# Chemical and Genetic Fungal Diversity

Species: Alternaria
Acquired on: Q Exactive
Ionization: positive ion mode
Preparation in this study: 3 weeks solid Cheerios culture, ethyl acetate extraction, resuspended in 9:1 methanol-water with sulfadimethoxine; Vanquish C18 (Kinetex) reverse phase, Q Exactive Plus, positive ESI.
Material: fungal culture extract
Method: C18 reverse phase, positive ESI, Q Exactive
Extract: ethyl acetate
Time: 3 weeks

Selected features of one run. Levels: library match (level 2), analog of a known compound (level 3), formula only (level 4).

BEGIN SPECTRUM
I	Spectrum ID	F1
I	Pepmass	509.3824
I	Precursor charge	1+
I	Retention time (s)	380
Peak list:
[71.0490, 0.136] C4H7O+
[81.0697, 0.092] C6H9+
[107.0853, 0.200] C8H11+
[109.1010, 0.082] C8H13+
[121.1009, 0.187]
[123.1166, 0.090] C9H15+
[125.0958, 0.485] C8H13O+
[127.1115, 0.254] C8H15O+
[143.1063, 1.000] C8H15O2+
[155.1063, 0.202]
[161.1321, 0.077]
[167.1063, 0.079]
[315.2310, 0.188]
[333.2415, 0.070] C21H33O3+
END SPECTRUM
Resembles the [M+H]+ spectrum of Cycloastragenol (CC(C)(O)C1CCC(C)(C2C(O)CC3(C)C4CC(O)C5C(C)(C)C(O)CCC56CC46CCC23C)O1, m/z 491.3731); the precursor differs by +H2O. That gives C30H53O6+. Treat the relationship as a lead only.

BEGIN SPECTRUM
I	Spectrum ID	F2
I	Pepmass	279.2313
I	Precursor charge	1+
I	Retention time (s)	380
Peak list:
[67.0542, 0.645] C5H7+
[69.0698, 0.081] C5H9+
[81.0697, 1.000] C6H9+
[83.0853, 0.068] C6H11+
[95.0853, 0.852] C7H11+
[107.0853, 0.065] C8H11+
[109.1010, 0.650] C8H13+
[121.1010, 0.070]
[123.1166, 0.478] C9H15+
[135.1166, 0.062] C10H15+
[137.1323, 0.198] C10H17+
[173.1322, 0.066]
[261.2207, 0.072] C18H29O+ (loss of H2O)
[279.2312, 0.622] C18H31O2+ precursor
END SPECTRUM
The ion is C18H31O2+. Class: Fatty Acyls.

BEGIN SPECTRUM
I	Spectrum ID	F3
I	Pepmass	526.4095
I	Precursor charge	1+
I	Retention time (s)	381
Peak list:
[71.0491, 0.213] C4H7O+
[107.0852, 0.109] C8H11+
[109.1010, 0.128] C8H13+
[125.0959, 0.239] C8H13O+
[127.1115, 1.000] C8H15O+
[143.1064, 0.194] C8H15O2+
[145.1010, 0.109] C11H13+
[147.1164, 0.125] C11H15+
[155.1064, 0.884] C9H15O2+
[249.1846, 0.117] C16H25O2+
[437.3403, 0.110] C30H45O2+ (loss of H11NO4)
[455.3506, 0.264] C30H47O3+ (loss of H9NO3)
[473.3614, 0.369] C30H49O4+ (loss of 2 H2O + NH3)
[491.3721, 0.188] C30H51O5+ (loss of H2O + NH3)
END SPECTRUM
The ion is C30H56NO6+.

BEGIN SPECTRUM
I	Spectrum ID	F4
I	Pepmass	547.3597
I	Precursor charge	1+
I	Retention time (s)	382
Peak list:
[345.2391, 0.016] C20H34NaO3+
[363.2495, 0.024] C20H36NaO4+
[377.2289, 0.021] C20H34NaO5+
[429.2959, 0.008]
[499.3385, 0.011]
[529.3488, 0.371] C30H50NaO6+ (loss of H2O)
[530.3525, 0.059]
[547.3592, 1.000] C30H52NaO7+ precursor
END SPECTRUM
Ion C30H52NaO7+, likely [M+Na]+ of C30H52O7; structure open. Class: Prenol lipids.

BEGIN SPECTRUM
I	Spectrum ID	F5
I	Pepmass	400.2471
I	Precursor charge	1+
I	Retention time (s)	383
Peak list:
[81.0697, 0.156] C6H9+
[84.0442, 0.134] C4H6NO+
[105.0697, 0.219] C8H9+
[107.0853, 0.196] C8H11+
[145.1008, 0.298] C11H13+
[159.1164, 0.140] C12H15+
[178.0859, 0.161] C10H12NO2+
[188.0550, 0.128]
[196.0965, 0.394] C10H14NO3+
[201.1633, 1.000] C15H21+
[202.1667, 0.114]
[296.2940, 0.264]
[382.2366, 0.210] C24H32NO3+ (loss of H2O)
[400.2471, 0.404] C24H34NO4+ precursor
END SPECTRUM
[M+H]+ of C24H33NO4. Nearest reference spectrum Altersetin, CC=CC=CC1C=CC2CC(C)CCC2C1(C)C(O)=C1C(=O)C(C(C)O)N=C1O; the fit is partial, so an isomer is as likely. Alternative with the same formula: CC=CC=CC1C=CC2CC(C)CCC2C1(C)C(=O)c1c(O)[nH]c(C(C)O)c1O. (Organoheterocyclic compounds / Pyrrolines)
